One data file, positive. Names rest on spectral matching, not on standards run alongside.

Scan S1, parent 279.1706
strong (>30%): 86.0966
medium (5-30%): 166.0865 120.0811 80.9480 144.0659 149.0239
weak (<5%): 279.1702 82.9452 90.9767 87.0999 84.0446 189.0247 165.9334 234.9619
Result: C15H23N2O3+; most likely C15H22N2O3 as [M+H]+. No structure assigned. Class: Carboxylic acids and derivatives. Retention 155 s.
Chance of each structure for C15H22N2O3 [M+H]+: H-Leu-Phe-OH, CC(C)CC(N)C(=O)NC(Cc1ccccc1)C(=O)O: 0.21; H-Ile-Phe, CCC(C)C(N)C(=O)NC(Cc1ccccc1)C(=O)O: 0.12; none of these: 0.67
Fragment ions: 279.1702 C15H23N2O3+ precursor; 166.0865 C9H12NO2+ (loss of C6H11NO); 149.0239 C8H5O3+ (loss of C7H18N2); 144.0659 C6H10NO3+ (loss of C9H13N); 120.0811 C8H10N+ (loss of C7H13NO3); 86.0966 C5H12N+ (loss of C10H11NO3)

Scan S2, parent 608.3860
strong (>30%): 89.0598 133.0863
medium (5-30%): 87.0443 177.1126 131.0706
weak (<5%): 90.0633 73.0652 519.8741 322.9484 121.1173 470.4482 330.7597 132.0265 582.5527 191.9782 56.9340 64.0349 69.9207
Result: [M+NH4]+ of C26H54O14. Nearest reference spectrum HO-PEG13-OH, OCCOCCOCCOCCOCCOCCOCCOCCOCCOCCOCCOCCOCCO; the fit is partial, so an isomer is as likely. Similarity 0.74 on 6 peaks. Retention 167 s.
Fragment ions: 177.1126 C8H17O4+; 133.0863 C6H13O3+; 89.0598 C4H9O2+; 87.0443 C4H7O2+; 73.0652 C4H9O+

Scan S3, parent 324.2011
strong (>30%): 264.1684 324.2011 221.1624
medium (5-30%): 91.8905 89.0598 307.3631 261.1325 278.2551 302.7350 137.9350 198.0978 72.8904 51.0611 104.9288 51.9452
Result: Unknown. Retention 164 s.

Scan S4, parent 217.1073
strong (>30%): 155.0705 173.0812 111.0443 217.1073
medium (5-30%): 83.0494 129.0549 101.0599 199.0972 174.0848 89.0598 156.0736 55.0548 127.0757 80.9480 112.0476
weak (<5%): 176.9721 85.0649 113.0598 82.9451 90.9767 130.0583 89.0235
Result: The ion is C10H17O5+. Retention 160 s.
Fragment ions: 217.1073 C10H17O5+ precursor; 199.0972 C10H15O4+ (loss of H2O); 173.0812 C8H13O4+ (loss of C2H4O); 155.0705 C8H11O3+ (loss of C2H6O2); 129.0549 C6H9O3+ (loss of C4H8O2); 127.0757 C7H11O2+ (loss of C3H6O3); 111.0443 C6H7O2+ (loss of C4H10O3); 101.0599 C5H9O2+ (loss of C5H8O3); 89.0598 C4H9O2+ (loss of C6H8O3); 83.0494 C5H7O+ (loss of C5H10O4); 55.0548 C4H7+ (loss of C6H10O5)

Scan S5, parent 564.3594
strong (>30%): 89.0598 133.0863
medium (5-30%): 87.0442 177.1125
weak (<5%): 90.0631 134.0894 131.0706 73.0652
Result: Putatively dodecaethylene glycol (C24H50O13, [M+NH4]+): OCCOCCOCCOCCOCCOCCOCCOCCOCCOCCOCCOCCO. Class: Organooxygen compounds. Retention 163 s.
Fragment ions: 177.1125 C8H17O4+ (piece *CCOCCOCCOCCO); 133.0863 C6H13O3+ (piece *CCOCCOCCO); 131.0706 C6H11O3+; 89.0598 C4H9O2+ (piece *CCOCCO); 87.0442 C4H7O2+; 73.0652 C4H9O+

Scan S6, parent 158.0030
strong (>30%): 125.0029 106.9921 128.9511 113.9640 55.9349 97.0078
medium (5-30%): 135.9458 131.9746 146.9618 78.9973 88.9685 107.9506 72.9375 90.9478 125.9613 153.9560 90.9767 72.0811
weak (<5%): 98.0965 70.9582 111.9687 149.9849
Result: Unknown. Retention 157 s.

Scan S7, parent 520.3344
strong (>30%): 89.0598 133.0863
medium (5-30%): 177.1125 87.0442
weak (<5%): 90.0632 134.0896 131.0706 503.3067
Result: [M+NH4]+, C22H46O12, OCCOCCOCCOCCOCCOCCOCCOCCOCCOCCOCCO, undecaethylene glycol [level 2]. Retention 159 s.
Fragment ions: 503.3067 C22H47O12+ (loss of NH3); 177.1125 C8H17O4+ (piece *CCOCCOCCOCCO); 133.0863 C6H13O3+ (piece *CCOCCOCCO); 131.0706 C6H11O3+; 89.0598 C4H9O2+ (piece *CCOCCO); 87.0442 C4H7O2+

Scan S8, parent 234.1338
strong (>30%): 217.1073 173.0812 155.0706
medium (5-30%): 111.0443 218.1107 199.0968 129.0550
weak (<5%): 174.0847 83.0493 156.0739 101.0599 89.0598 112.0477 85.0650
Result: The ion is C10H20NO5+. Retention 160 s.
Fragment ions: 217.1073 C10H17O5+ (loss of NH3); 199.0968 C10H15O4+ (loss of H2O + NH3); 173.0812 C8H13O4+ (loss of C2H7NO); 155.0706 C8H11O3+ (loss of C2H9NO2); 129.0550 C6H9O3+ (loss of C4H11NO2); 111.0443 C6H7O2+ (loss of C4H13NO3); 83.0493 C5H7O+ (loss of C5H13NO4)
